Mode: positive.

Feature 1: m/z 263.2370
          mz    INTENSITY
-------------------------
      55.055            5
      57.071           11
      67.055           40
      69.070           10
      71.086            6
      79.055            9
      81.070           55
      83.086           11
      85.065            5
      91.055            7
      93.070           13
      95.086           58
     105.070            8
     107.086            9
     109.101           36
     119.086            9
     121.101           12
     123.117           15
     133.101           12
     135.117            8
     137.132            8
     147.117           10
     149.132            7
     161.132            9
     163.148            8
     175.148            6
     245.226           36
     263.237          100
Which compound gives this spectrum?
The ion is C18H31O+. Likely class: Fatty Acyls. Possibly formed in the source. Collision energy 30.
Peaks: 263.237 C18H31O+ precursor; 175.148 C13H19+ (C5H12O lost); 163.148 C12H19+; 161.132 C12H17+; 149.132 C11H17+; 147.117 C11H15+; 137.132 C10H17+; 135.117 C10H15+; 133.101 C10H13+; 123.117 C9H15+; 121.101 C9H13+; 119.086 C9H11+; 109.101 C8H13+; 107.086 C8H11+; 105.070 C8H9+; 95.086 C7H11+; 93.070 C7H9+; 91.055 C7H7+; 85.065 C5H9O+; 83.086 C6H11+; 81.070 C6H9+; 79.055 C6H7+; 71.086 C5H11+; 69.070 C5H9+; 67.055 C5H7+; 57.071 C4H9+; 55.055 C4H7+

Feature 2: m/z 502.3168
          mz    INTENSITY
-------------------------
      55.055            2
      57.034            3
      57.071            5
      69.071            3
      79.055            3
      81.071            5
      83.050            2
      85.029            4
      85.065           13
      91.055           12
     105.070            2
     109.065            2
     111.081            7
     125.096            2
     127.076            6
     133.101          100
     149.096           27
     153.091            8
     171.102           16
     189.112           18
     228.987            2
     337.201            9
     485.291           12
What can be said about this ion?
[M+NH4]+ of C29H40O6; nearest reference O1C(c2ccc(CCC)cc2)OC(C(O)CO)C2OC(c3ccc(CCC)cc3)OC(CCC)C12, or a close isomer. Belongs to Benzenoids / Benzene and substituted derivatives. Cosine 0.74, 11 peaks. Collision energy 30.
Peaks: 485.291 C29H41O6+ (NH3 lost); 189.112 C9H17O4+; 171.102 C9H15O3+; 153.091 C9H13O2+; 149.096 C10H13O+; 133.101 C10H13+; 109.065 C7H9O+; 105.070 C8H9+; 91.055 C7H7+; 85.065 C5H9O+; 79.055 C6H7+

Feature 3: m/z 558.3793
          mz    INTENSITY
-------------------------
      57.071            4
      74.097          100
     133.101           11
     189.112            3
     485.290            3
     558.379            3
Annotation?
Level 4: C33H52NO6+. Collision energy 30.
Peaks: 558.379 C33H52NO6+ precursor; 133.101 C10H13+; 74.097 C4H12N+

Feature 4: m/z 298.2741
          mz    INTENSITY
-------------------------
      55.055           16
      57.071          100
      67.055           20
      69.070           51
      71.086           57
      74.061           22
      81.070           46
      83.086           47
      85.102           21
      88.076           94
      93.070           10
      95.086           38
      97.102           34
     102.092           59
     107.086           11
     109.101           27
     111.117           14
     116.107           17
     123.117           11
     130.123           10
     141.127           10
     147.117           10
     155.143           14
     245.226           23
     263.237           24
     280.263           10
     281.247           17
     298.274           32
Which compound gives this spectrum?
The ion is C18H36NO2+. Collision energy 30.
Peaks: 298.274 C18H36NO2+ precursor; 155.143 C10H19O+; 147.117 C11H15+; 141.127 C9H17O+; 123.117 C9H15+; 111.117 C8H15+; 109.101 C8H13+; 107.086 C8H11+; 97.102 C7H13+; 95.086 C7H11+; 93.070 C7H9+; 85.102 C6H13+; 83.086 C6H11+; 81.070 C6H9+; 71.086 C5H11+; 69.070 C5H9+; 67.055 C5H7+; 57.071 C4H9+; 55.055 C4H7+

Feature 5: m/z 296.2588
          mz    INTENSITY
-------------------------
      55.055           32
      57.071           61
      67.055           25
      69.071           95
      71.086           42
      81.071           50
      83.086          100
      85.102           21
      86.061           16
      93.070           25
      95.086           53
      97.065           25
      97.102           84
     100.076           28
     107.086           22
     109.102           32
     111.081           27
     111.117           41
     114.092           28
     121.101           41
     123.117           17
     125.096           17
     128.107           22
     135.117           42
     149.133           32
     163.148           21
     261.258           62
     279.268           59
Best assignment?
The ion is C18H34NO2+. Another ion of the same compound would help confirm this. Collision energy 30.
Peaks: 163.148 C12H19+; 149.133 C11H17+; 135.117 C10H15+; 128.107 C7H14NO+; 125.096 C8H13O+; 123.117 C9H15+; 121.101 C9H13+; 114.092 C6H12NO+; 111.117 C8H15+; 111.081 C7H11O+; 109.102 C8H13+; 107.086 C8H11+; 100.076 C5H10NO+; 97.102 C7H13+; 97.065 C6H9O+; 95.086 C7H11+; 93.070 C7H9+; 86.061 C4H8NO+; 85.102 C6H13+; 83.086 C6H11+; 81.071 C6H9+; 71.086 C5H11+; 69.071 C5H9+; 67.055 C5H7+; 57.071 C4H9+; 55.055 C4H7+

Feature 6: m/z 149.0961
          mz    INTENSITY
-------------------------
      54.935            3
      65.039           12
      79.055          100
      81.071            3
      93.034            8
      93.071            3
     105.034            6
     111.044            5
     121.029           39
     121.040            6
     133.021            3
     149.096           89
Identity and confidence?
The ion is C10H13O+. Possibly formed in the source. Collision energy 30.
Peaks: 149.096 C10H13O+ precursor; 105.034 C7H5O+ (C3H8 lost); 93.034 C6H5O+ (C4H8 lost); 79.055 C6H7+ (C4H6O lost); 65.039 C5H5+ (C5H8O lost)

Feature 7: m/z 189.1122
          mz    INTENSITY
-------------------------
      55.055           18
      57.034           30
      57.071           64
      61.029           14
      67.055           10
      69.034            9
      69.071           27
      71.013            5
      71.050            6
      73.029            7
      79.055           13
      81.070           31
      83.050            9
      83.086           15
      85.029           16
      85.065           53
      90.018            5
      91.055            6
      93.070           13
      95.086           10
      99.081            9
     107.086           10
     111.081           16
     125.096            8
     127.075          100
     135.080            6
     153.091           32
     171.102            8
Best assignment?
The ion is C9H17O4+. Possibly formed in the source. Collision energy 30.
Peaks: 171.102 C9H15O3+ (H2O lost); 153.091 C9H13O2+ (2 H2O lost); 135.080 C9H11O+ (3 H2O lost); 127.075 C7H11O2+ (C2H6O2 lost); 125.096 C8H13O+ (CH2O2 + H2O lost); 111.081 C7H11O+ (C2H6O3 lost); 107.086 C8H11+ (CH6O4 lost); 99.081 C6H11O+ (C3H6O3 lost); 95.086 C7H11+ (C2H6O4 lost); 93.070 C7H9+ (C2H8O4 lost); 91.055 C7H7+ (C2H10O4 lost); 85.065 C5H9O+; 85.029 C4H5O2+; 83.086 C6H11+; 83.050 C5H7O+; 81.070 C6H9+; 79.055 C6H7+; 73.029 C3H5O2+; 71.050 C4H7O+; 71.013 C3H3O2+; 69.071 C5H9+; 69.034 C4H5O+; 67.055 C5H7+; 61.029 C2H5O2+; 57.071 C4H9+; 57.034 C3H5O+; 55.055 C4H7+

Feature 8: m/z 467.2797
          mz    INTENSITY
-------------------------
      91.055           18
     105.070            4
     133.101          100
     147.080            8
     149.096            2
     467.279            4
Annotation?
Best ion formula, uncertain: C29H39O5+. Collision energy 30.
Peaks: 467.279 C29H39O5+ precursor; 147.080 C10H11O+; 133.101 C10H13+; 105.070 C8H9+; 91.055 C7H7+

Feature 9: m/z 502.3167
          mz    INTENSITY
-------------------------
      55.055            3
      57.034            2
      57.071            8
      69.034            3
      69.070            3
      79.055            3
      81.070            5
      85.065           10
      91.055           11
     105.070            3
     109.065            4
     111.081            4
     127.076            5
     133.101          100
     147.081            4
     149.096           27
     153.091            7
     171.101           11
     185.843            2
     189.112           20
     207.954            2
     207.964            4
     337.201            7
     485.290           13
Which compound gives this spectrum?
Level 3: C29H40O6 | [M+NH4]+ | c1(C2OC(CCC)C3OC(c4ccc(CCC)cc4)OC(C(O)CO)C3O2)ccc(CCC)cc1 or isomer. Class: Benzene and substituted derivatives. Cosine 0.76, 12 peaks. Collision energy 30.
Peaks: 189.112 C9H17O4+; 171.101 C9H15O3+; 153.091 C9H13O2+; 149.096 C10H13O+; 147.081 C10H11O+; 133.101 C10H13+; 109.065 C7H9O+; 105.070 C8H9+; 91.055 C7H7+; 85.065 C5H9O+; 79.055 C6H7+

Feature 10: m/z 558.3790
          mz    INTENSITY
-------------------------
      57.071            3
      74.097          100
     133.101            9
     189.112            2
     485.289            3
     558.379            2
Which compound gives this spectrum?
Formula only (level 4): ion C33H52NO6+; adduct uncertain. Collision energy 30.
Peaks: 558.379 C33H52NO6+ precursor; 133.101 C10H13+; 74.097 C4H12N+

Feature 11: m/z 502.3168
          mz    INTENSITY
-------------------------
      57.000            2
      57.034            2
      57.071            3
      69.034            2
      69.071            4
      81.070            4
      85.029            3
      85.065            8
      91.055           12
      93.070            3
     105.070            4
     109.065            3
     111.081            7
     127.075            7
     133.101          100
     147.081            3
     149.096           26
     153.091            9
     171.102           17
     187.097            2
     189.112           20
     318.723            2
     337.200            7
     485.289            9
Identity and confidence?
C29H40O6, [M+NH4]+: CCCc1ccc(C2OC(C(O)CO)C3OC(c4ccc(CCC)cc4)OC(CCC)C3O2)cc1 or an isomer (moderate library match). Class: Benzene and substituted derivatives. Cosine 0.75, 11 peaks. Collision energy 30.
Peaks: 189.112 C9H17O4+; 171.102 C9H15O3+; 153.091 C9H13O2+; 149.096 C10H13O+; 147.081 C10H11O+; 133.101 C10H13+; 109.065 C7H9O+; 105.070 C8H9+; 91.055 C7H7+; 85.065 C5H9O+

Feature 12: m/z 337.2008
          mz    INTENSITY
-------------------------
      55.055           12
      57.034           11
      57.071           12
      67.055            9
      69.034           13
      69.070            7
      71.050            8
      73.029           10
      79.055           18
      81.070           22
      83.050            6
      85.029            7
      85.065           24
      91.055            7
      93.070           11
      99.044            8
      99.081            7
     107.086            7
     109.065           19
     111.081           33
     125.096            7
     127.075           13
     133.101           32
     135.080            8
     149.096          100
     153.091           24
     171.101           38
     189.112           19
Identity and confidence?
C19H29O5+; most likely C19H28O5 as [M+H]+. No structure assigned. Collision energy 30.
Peaks: 189.112 C9H17O4+; 171.101 C9H15O3+; 153.091 C9H13O2+; 149.096 C10H13O+; 135.080 C9H11O+; 133.101 C10H13+; 127.075 C7H11O2+; 125.096 C8H13O+; 111.081 C7H11O+; 109.065 C7H9O+; 107.086 C8H11+; 99.081 C6H11O+; 99.044 C5H7O2+; 93.070 C7H9+; 91.055 C7H7+; 85.065 C5H9O+; 85.029 C4H5O2+; 83.050 C5H7O+; 81.070 C6H9+; 79.055 C6H7+; 73.029 C3H5O2+; 71.050 C4H7O+; 69.070 C5H9+; 69.034 C4H5O+; 67.055 C5H7+; 57.071 C4H9+; 57.034 C3H5O+; 55.055 C4H7+

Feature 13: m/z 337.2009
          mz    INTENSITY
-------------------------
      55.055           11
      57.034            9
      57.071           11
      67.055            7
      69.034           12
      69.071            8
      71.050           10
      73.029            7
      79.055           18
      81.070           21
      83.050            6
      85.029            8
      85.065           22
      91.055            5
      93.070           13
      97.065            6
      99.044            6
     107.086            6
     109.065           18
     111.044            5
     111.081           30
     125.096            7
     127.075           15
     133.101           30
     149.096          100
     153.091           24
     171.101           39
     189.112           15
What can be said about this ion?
C19H29O5+; most likely C19H28O5 as [M+H]+. No structure assigned. Collision energy 30.
Peaks: 189.112 C9H17O4+; 171.101 C9H15O3+; 153.091 C9H13O2+; 149.096 C10H13O+; 133.101 C10H13+; 127.075 C7H11O2+; 125.096 C8H13O+; 111.081 C7H11O+; 111.044 C6H7O2+; 109.065 C7H9O+; 107.086 C8H11+; 99.044 C5H7O2+; 97.065 C6H9O+; 93.070 C7H9+; 91.055 C7H7+; 85.065 C5H9O+; 85.029 C4H5O2+; 83.050 C5H7O+; 81.070 C6H9+; 79.055 C6H7+; 73.029 C3H5O2+; 71.050 C4H7O+; 69.071 C5H9+; 69.034 C4H5O+; 67.055 C5H7+; 57.071 C4H9+; 57.034 C3H5O+; 55.055 C4H7+

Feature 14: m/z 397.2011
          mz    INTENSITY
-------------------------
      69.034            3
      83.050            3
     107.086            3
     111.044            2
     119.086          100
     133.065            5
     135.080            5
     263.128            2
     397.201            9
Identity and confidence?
The ion is C24H29O5+. Collision energy 30.
Peaks: 397.201 C24H29O5+ precursor; 135.080 C9H11O+; 133.065 C9H9O+; 119.086 C9H11+

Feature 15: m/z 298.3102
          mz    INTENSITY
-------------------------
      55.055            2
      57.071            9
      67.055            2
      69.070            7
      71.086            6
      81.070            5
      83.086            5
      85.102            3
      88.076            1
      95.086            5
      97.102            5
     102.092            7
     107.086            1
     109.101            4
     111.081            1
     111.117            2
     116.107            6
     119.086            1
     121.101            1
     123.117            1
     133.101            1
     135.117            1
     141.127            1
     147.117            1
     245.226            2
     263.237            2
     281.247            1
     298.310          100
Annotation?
C19H40NO+; most likely C19H39NO as [M+H]+. No structure assigned. Collision energy 30.
Peaks: 298.310 C19H40NO+ precursor; 141.127 C9H17O+; 135.117 C10H15+; 123.117 C9H15+; 121.101 C9H13+; 116.107 C6H14NO+; 111.117 C8H15+; 111.081 C7H11O+; 109.101 C8H13+; 107.086 C8H11+; 102.092 C5H12NO+; 97.102 C7H13+; 95.086 C7H11+; 88.076 C4H10NO+; 85.102 C6H13+; 83.086 C6H11+; 81.070 C6H9+; 71.086 C5H11+; 69.070 C5H9+; 67.055 C5H7+; 57.071 C4H9+; 55.055 C4H7+

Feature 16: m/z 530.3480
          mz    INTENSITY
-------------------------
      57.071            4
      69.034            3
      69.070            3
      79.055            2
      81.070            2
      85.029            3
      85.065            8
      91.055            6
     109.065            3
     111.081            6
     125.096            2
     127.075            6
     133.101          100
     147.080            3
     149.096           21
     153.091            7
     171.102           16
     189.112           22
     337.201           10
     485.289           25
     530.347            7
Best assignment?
C31H48NO6+; most likely C31H44O6 as [M+NH4]+. No structure assigned. Likely class: Benzene and substituted derivatives. Collision energy 30.
Peaks: 530.347 C31H48NO6+ precursor; 189.112 C9H17O4+; 171.102 C9H15O3+; 153.091 C9H13O2+; 149.096 C10H13O+; 133.101 C10H13+; 127.075 C7H11O2+; 111.081 C7H11O+; 91.055 C7H7+; 85.065 C5H9O+; 57.071 C4H9+

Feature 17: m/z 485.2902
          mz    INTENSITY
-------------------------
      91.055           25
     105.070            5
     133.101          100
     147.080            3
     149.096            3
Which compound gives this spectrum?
C29H40O6, [M+H]+: CCCc1ccc(C2OC(C(O)CO)C3OC(c4ccc(CCC)cc4)OC(CCC)C3O2)cc1 or an isomer (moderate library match). Collision energy 30.
Peaks: 149.096 C10H13O+; 147.080 C10H11O+; 133.101 C10H13+; 105.070 C8H9+; 91.055 C7H7+

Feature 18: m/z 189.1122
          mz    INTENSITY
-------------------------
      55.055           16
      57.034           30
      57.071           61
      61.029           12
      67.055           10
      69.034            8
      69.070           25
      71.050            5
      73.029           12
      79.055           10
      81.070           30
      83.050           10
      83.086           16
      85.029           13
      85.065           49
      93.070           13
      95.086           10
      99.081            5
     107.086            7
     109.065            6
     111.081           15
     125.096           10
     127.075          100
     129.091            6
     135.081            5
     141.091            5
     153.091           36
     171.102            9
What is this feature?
The ion is C9H17O4+. Possibly formed in the source. Collision energy 30.
Peaks: 171.102 C9H15O3+ (H2O lost); 153.091 C9H13O2+ (2 H2O lost); 141.091 C8H13O2+ (CH4O2 lost); 135.081 C9H11O+ (3 H2O lost); 129.091 C7H13O2+ (C2H4O2 lost); 127.075 C7H11O2+ (C2H6O2 lost); 125.096 C8H13O+ (CH2O2 + H2O lost); 111.081 C7H11O+ (C2H6O3 lost); 109.065 C7H9O+ (C2H8O3 lost); 107.086 C8H11+ (CH6O4 lost); 99.081 C6H11O+ (C3H6O3 lost); 95.086 C7H11+ (C2H6O4 lost); 93.070 C7H9+ (C2H8O4 lost); 85.065 C5H9O+; 85.029 C4H5O2+; 83.086 C6H11+; 83.050 C5H7O+; 81.070 C6H9+; 79.055 C6H7+; 73.029 C3H5O2+; 71.050 C4H7O+; 69.070 C5H9+; 69.034 C4H5O+; 67.055 C5H7+; 61.029 C2H5O2+; 57.071 C4H9+; 57.034 C3H5O+; 55.055 C4H7+

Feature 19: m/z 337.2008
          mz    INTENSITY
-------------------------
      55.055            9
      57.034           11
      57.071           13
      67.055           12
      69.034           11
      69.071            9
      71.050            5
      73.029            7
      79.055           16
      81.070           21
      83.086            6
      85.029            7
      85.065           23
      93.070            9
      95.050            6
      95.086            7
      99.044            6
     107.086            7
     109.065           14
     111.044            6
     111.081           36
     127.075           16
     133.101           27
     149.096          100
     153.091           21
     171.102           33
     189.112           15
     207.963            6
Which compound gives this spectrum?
C19H29O5+; most likely C19H28O5 as [M+H]+. No structure assigned. Collision energy 30.
Peaks: 189.112 C9H17O4+; 171.102 C9H15O3+; 153.091 C9H13O2+; 149.096 C10H13O+; 133.101 C10H13+; 127.075 C7H11O2+; 111.081 C7H11O+; 111.044 C6H7O2+; 109.065 C7H9O+; 107.086 C8H11+; 99.044 C5H7O2+; 95.086 C7H11+; 95.050 C6H7O+; 93.070 C7H9+; 85.065 C5H9O+; 85.029 C4H5O2+; 83.086 C6H11+; 81.070 C6H9+; 79.055 C6H7+; 73.029 C3H5O2+; 71.050 C4H7O+; 69.071 C5H9+; 69.034 C4H5O+; 67.055 C5H7+; 57.071 C4H9+; 57.034 C3H5O+; 55.055 C4H7+

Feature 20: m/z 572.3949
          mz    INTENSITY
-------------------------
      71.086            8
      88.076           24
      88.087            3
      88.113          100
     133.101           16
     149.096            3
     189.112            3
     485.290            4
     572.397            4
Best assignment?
Level 4: C34H54NO6+. Collision energy 30.
Peaks: 572.397 C34H54NO6+ precursor; 485.290 C29H41O6+ (C5H13N lost); 133.101 C10H13+; 71.086 C5H11+

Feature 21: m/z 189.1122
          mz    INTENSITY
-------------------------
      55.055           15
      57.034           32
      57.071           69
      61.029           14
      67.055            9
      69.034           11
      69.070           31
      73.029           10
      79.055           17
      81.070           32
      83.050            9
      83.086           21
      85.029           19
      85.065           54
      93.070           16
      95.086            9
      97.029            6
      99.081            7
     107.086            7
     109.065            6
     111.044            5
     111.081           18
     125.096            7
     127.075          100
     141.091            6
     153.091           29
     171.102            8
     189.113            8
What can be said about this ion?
The ion is C9H17O4+. Possibly formed in the source. Collision energy 30.
Peaks: 189.113 C9H17O4+ precursor; 171.102 C9H15O3+ (H2O lost); 153.091 C9H13O2+ (2 H2O lost); 141.091 C8H13O2+ (CH4O2 lost); 127.075 C7H11O2+ (C2H6O2 lost); 125.096 C8H13O+ (CH2O2 + H2O lost); 111.081 C7H11O+ (C2H6O3 lost); 111.044 C6H7O2+ (C3H10O2 lost); 109.065 C7H9O+ (C2H8O3 lost); 107.086 C8H11+ (CH6O4 lost); 99.081 C6H11O+ (C3H6O3 lost); 97.029 C5H5O2+ (C4H12O2 lost); 95.086 C7H11+ (C2H6O4 lost); 93.070 C7H9+ (C2H8O4 lost); 85.065 C5H9O+; 85.029 C4H5O2+; 83.086 C6H11+; 83.050 C5H7O+; 81.070 C6H9+; 79.055 C6H7+; 73.029 C3H5O2+; 69.070 C5H9+; 69.034 C4H5O+; 67.055 C5H7+; 61.029 C2H5O2+; 57.071 C4H9+; 57.034 C3H5O+; 55.055 C4H7+

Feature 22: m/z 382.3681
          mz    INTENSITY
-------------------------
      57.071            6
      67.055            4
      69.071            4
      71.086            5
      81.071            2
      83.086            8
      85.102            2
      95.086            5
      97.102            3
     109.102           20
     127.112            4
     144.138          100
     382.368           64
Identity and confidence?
The ion is C24H48NO2+. Collision energy 30.
Chance of each structure for C24H47NO2 [M+H]+: N-(8-oxooctyl)hexadecanamide, CCCCCCCCCCCCCCCC(=O)NCCCCCCCC=O: 0.30; other: 0.70
Peaks: 382.368 C24H48NO2+ precursor; 144.138 C8H18NO+; 127.112 C8H15O+; 109.102 C8H13+; 95.086 C7H11+; 83.086 C6H11+; 71.086 C5H11+; 69.071 C5H9+; 57.071 C4H9+
